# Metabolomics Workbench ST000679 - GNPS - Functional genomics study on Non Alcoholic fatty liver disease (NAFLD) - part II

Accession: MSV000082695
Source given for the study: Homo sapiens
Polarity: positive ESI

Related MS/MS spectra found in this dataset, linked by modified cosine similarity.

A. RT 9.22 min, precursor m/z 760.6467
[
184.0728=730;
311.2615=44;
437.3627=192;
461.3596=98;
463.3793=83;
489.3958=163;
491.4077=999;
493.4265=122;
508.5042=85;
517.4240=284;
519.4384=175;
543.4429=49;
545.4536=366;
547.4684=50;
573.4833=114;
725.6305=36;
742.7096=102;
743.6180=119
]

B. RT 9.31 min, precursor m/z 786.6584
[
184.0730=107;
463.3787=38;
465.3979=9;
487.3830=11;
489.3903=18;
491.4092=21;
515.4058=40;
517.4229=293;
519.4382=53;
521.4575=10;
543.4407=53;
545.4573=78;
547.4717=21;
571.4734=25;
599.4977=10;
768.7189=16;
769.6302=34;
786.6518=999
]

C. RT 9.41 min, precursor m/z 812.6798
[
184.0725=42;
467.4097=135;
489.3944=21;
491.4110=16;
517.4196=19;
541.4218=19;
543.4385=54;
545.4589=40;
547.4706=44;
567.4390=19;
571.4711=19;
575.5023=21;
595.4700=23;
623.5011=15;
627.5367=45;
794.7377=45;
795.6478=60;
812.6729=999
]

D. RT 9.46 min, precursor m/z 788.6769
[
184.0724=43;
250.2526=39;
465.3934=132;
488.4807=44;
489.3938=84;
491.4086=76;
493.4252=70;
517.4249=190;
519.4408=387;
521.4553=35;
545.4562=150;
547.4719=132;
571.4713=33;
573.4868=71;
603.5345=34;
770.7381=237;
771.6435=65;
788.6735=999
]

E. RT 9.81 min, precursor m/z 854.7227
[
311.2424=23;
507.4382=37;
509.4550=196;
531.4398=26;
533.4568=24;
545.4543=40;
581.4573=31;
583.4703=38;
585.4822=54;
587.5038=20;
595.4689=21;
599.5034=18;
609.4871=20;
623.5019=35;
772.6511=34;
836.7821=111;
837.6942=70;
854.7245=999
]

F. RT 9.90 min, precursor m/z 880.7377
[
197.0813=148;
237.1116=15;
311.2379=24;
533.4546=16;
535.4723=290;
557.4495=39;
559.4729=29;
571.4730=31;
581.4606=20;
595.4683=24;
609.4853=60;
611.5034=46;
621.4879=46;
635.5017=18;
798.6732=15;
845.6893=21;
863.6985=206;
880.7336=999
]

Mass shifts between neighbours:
D vs A: delta m/z 28.0302, +C2H4
D vs B: delta m/z 2.0185, +H2
C vs D: delta m/z 24.0029, +C2
E vs C: delta m/z 42.0428, +C3H6
F vs E: delta m/z 26.0150, +C2H2

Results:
D: [M+NH4]+ of TG 46:4, C49H86O6 (rule-based lipid annotation).
A: triacylglycerol; TG 44:4; C47H82O6; [M+NH4]+.
B: [M+NH4]+ of TG 46:5, C49H84O6 (rule-based lipid annotation).
C: Level 3: TG 48:6 | C51H86O6 | [M+NH4]+.
E: Lipid: TG 51:6 (C54H92O6, [M+NH4]+). Only the total of carbons and double bonds is known.
F: Precursor ion composition C56H98NO6+; no structure assigned.
